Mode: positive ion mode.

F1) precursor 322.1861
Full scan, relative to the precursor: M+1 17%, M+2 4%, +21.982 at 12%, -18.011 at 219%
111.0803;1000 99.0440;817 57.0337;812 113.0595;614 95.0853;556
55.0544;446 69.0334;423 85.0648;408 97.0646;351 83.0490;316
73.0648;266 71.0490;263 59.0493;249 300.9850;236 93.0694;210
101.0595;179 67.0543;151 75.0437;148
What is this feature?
C14H28NO7+; most likely C14H24O7 as [M+NH4]+. No structure assigned. Confidence 0.96. RT 106 s. Collision energy 32.
Assigned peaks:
- 113.0595 C6H9O2+
- 111.0803 C7H11O+
- 101.0595 C5H9O2+
- 99.0440 C5H7O2+
- 97.0646 C6H9O+
- 95.0853 C7H11+
- 93.0694 C7H9+
- 85.0648 C5H9O+
- 83.0490 C5H7O+
- 75.0437 C3H7O2+
- 73.0648 C4H9O+
- 71.0490 C4H7O+
- 69.0334 C4H5O+
- 67.0543 C5H7+
- 59.0493 C3H7O+
- 57.0337 C3H5O+
- 55.0544 C4H7+

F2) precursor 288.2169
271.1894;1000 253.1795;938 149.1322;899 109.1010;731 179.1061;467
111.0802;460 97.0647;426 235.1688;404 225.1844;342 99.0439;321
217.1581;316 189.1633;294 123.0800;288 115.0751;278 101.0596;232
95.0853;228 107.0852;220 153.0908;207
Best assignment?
C15H30NO4+; most likely C15H26O4 as [M+NH4]+. No structure assigned. Confidence 0.97. RT 106 s. Collision energy 32.
Assigned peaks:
- 271.1894 C15H27O4+ loss of NH3
- 253.1795 C15H25O3+ loss of H2O + NH3
- 235.1688 C15H23O2+ loss of 2 H2O + NH3
- 225.1844 C14H25O2+ loss of CH5NO2
- 217.1581 C15H21O+ loss of H9NO3
- 189.1633 C14H21+ loss of CH9NO4
- 153.0908 C9H13O2+
- 149.1322 C11H17+
- 115.0751 C6H11O2+
- 111.0802 C7H11O+
- 109.1010 C8H13+
- 107.0852 C8H11+
- 101.0596 C5H9O2+
- 99.0439 C5H7O2+
- 97.0647 C6H9O+
- 95.0853 C7H11+

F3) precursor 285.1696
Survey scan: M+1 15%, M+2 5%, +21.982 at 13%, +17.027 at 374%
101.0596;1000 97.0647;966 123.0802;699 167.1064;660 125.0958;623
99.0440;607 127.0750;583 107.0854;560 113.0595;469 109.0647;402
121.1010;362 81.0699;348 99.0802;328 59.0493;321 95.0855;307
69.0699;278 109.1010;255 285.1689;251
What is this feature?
C15H25O5+; most likely C15H24O5 as [M+H]+. No structure assigned. Confidence 0.75. RT 107 s. Collision energy 32.
Assigned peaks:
- 285.1689 C15H25O5+ precursor
- 167.1064 C10H15O2+
- 127.0750 C7H11O2+
- 125.0958 C8H13O+
- 113.0595 C6H9O2+
- 109.1010 C8H13+
- 109.0647 C7H9O+
- 107.0854 C8H11+
- 101.0596 C5H9O2+
- 99.0802 C6H11O+
- 99.0440 C5H7O2+
- 97.0647 C6H9O+
- 95.0855 C7H11+
- 81.0699 C6H9+
- 69.0699 C5H9+
- 59.0493 C3H7O+

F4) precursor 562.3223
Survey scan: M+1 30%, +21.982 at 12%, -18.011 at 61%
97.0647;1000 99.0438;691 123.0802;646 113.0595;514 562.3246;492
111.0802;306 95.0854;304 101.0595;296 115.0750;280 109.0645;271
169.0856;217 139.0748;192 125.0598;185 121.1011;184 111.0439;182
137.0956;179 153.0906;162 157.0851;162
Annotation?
Composition C27H48NO11+; not identified further. Another ion of the same compound would help confirm this. Confidence 0.90. RT 107 s. Collision energy 32.
Assigned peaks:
- 562.3246 C27H48NO11+ precursor
- 169.0856 C9H13O3+
- 157.0851 C8H13O3+
- 153.0906 C9H13O2+
- 139.0748 C8H11O2+
- 137.0956 C9H13O+
- 125.0598 C7H9O2+
- 115.0750 C6H11O2+
- 113.0595 C6H9O2+
- 111.0802 C7H11O+
- 111.0439 C6H7O2+
- 109.0645 C7H9O+
- 101.0595 C5H9O2+
- 99.0438 C5H7O2+
- 97.0647 C6H9O+
- 95.0854 C7H11+

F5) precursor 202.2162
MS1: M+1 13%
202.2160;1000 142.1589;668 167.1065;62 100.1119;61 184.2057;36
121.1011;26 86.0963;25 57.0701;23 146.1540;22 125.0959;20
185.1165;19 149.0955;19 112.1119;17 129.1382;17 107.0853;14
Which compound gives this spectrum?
C12H28NO+; most likely C12H27NO as [M+H]+. No structure assigned. Confidence 0.96. RT 107 s. Collision energy 32.
Assigned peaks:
- 202.2160 C12H28NO+ precursor
- 184.2057 C12H26N+ loss of H2O
- 142.1589 C9H20N+ loss of C3H8O
- 100.1119 C6H14N+
Possible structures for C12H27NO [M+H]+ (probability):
- 4-(dibutylamino)butan-2-ol, CCCCN(CCCC)CCC(C)O (in silico) (0.16)
- none of these (0.84)

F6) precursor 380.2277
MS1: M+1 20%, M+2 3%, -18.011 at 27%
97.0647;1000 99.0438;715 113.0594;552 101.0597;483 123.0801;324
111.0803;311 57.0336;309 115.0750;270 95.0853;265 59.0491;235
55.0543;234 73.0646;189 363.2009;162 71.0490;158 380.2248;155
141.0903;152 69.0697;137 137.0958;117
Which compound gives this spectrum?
C17H34NO8+; most likely C17H30O8 as [M+NH4]+. No structure assigned. Confidence 0.95. RT 108 s. Collision energy 32.
Assigned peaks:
- 380.2248 C17H34NO8+ precursor
- 363.2009 C17H31O8+ loss of NH3
- 141.0903 C8H13O2+
- 137.0958 C9H13O+
- 115.0750 C6H11O2+
- 113.0594 C6H9O2+
- 111.0803 C7H11O+
- 101.0597 C5H9O2+
- 99.0438 C5H7O2+
- 97.0647 C6H9O+
- 95.0853 C7H11+
- 73.0646 C4H9O+
- 71.0490 C4H7O+
- 69.0697 C5H9+
- 59.0491 C3H7O+
- 57.0336 C3H5O+
- 55.0543 C4H7+

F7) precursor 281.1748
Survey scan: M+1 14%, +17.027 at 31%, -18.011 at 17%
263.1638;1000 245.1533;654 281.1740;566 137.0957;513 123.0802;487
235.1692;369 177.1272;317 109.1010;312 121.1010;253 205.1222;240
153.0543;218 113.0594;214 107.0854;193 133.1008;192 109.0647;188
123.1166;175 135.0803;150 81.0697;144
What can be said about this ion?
Composition C16H25O4+; not identified further. Confidence 1.00. RT 108 s. Collision energy 32.
Assigned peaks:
- 281.1740 C16H25O4+ precursor
- 263.1638 C16H23O3+ loss of H2O
- 245.1533 C16H21O2+ loss of 2 H2O
- 235.1692 C15H23O2+ loss of CH2O2
- 205.1222 C13H17O2+ loss of C3H8O2
- 177.1272 C12H17O+
- 153.0543 C8H9O3+
- 137.0957 C9H13O+
- 135.0803 C9H11O+
- 133.1008 C10H13+
- 113.0594 C6H9O2+
- 109.1010 C8H13+
- 109.0647 C7H9O+
- 107.0854 C8H11+
- 81.0697 C6H9+

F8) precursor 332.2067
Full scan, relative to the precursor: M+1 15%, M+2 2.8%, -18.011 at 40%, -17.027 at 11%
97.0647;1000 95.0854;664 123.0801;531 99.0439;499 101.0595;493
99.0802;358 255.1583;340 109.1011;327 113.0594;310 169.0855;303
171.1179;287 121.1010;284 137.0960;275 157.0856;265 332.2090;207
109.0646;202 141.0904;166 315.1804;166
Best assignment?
Composition C16H30NO6+; not identified further. Confidence 0.97. RT 109 s. Collision energy 32.
Assigned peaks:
- 332.2090 C16H30NO6+ precursor
- 315.1804 C16H27O6+ loss of NH3
- 255.1583 C14H23O4+ loss of C2H7NO2
- 169.0855 C9H13O3+
- 157.0856 C8H13O3+
- 141.0904 C8H13O2+
- 137.0960 C9H13O+
- 113.0594 C6H9O2+
- 109.1011 C8H13+
- 109.0646 C7H9O+
- 101.0595 C5H9O2+
- 99.0802 C6H11O+
- 99.0439 C5H7O2+
- 97.0647 C6H9O+
- 95.0854 C7H11+

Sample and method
Source: Mus musculus
Acquired on: Thermo Q Exactive HF hybrid Orbitrap
Medium: standard chow diet
Material: liver
Study: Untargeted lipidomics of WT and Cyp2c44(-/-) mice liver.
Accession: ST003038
